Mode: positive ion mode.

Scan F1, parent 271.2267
95.086 / 1000 C7H11+
81.070 / 918 C6H9+
69.070 / 676 C5H9+
109.101 / 541 C8H13+
67.054 / 528 C5H7+
217.195 / 502 C16H25+
83.086 / 461 C6H11+
235.206 / 458 C16H27O+
55.055 / 457 C4H7+
97.101 / 410 C7H13+
57.070 / 389 C4H9+
271.227 / 300 precursor
133.101 / 232 C10H13+
93.070 / 225 C7H9+
121.101 / 210 C9H13+
123.117 / 206 C9H15+
111.117 / 189 C8H15+
119.086 / 185 C9H11+
Result: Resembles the [M+H-H2O]+ spectrum of 8-hydroxy-8-(3-octyloxiran-2-yl)octanoic acid (CCCCCCCCC1OC1C(O)CCCCCCC(=O)O, m/z 297.2424); the precursor differs by -C2H2. Ion formula C16H31O3+. Treat the relationship as a lead only. It comes off at 3.0 min.

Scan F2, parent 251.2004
251.201 / 1000 precursor
81.070 / 962 C6H9+
67.054 / 851 C5H7+
95.086 / 814 C7H11+
93.070 / 694 C7H9+
191.179 / 656 C14H23+
107.086 / 527 C8H11+
57.070 / 503 C4H9+
121.101 / 491 C9H13+
135.117 / 462 C10H15+
71.086 / 399 C5H11+
109.101 / 397 C8H13+
233.190 / 342 C16H25O+
79.054 / 315 C6H7+
223.011 / 313
215.179 / 309 C16H23+
210.119 / 251
105.070 / 242 C8H9+
Result: Ion formula C16H27O2+; adduct and structure open. Class: Fatty Acyls. (p = 1.00). It comes off at 3.1 min.

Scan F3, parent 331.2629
331.263 / 1000 precursor
91.054 / 491 C7H7+
105.070 / 360 C8H9+
67.054 / 304 C5H7+
81.070 / 293 C6H9+
119.086 / 263 C9H11+
95.086 / 213 C7H11+
131.086 / 207 C10H11+
133.101 / 204 C10H13+
93.070 / 191 C7H9+
69.070 / 135 C5H9+
145.101 / 125 C11H13+
117.070 / 121 C9H9+
55.055 / 121 C4H7+
79.054 / 115 C6H7+
57.070 / 108 C4H9+
107.085 / 103 C8H11+
109.101 / 102 C8H13+
Result: Ion formula C22H35O2+; adduct and structure open. (p = 1.00). It comes off at 3.1 min.

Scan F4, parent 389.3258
57.034 / 1000 C3H5O+
75.044 / 985 C3H7O2+
69.070 / 895 C5H9+
83.086 / 663 C6H11+
55.055 / 585 C4H7+
97.101 / 584 C7H13+
57.070 / 319 C4H9+
131.070 / 275 C6H11O3+
167.091 / 274 C6H15O5+
81.070 / 248 C6H9+
149.081 / 247 C6H13O4+
95.086 / 242 C7H11+
111.117 / 231 C8H15+
59.049 / 212 C3H7O+
87.044 / 198 C4H7O2+
67.054 / 187 C5H7+
71.086 / 167 C5H11+
93.055 / 138 C3H9O3+
Result: C22H45O5+; most likely C22H44O5 as [M+H]+. No structure assigned. (p = 0.89). It comes off at 3.1 min.
Structure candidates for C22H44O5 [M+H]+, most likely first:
  0.19 CC(=CCCOCC(O)COCC(O)CO)CCCC(C)CCCC(C)C
  0.12 CCCCCCC=CCCCCCCCCOCC(O)COCC(O)CO (in silico)
  0.69 other

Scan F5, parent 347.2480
174.128 / 1000 C12H16N+
347.249 / 685 precursor
132.081 / 141 C9H10N+
118.065 / 47 C8H8N+
159.105 / 36
317.201 / 35
158.096 / 33
Result: Ion formula C24H31N2+; adduct and structure open. This ion alone may not settle the call. (p = 0.96). It comes off at 3.1 min.

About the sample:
Organism or sample type: Mus musculus
Instrument: Q Exactive
Preparation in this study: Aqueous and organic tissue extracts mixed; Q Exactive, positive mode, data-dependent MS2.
Extract: aqueous and organic extracts mixed
Method: Q Exactive, positive mode, ddMS2
Material: oesophagus tissue
Project: Mice GIMap Oesophagus Positive
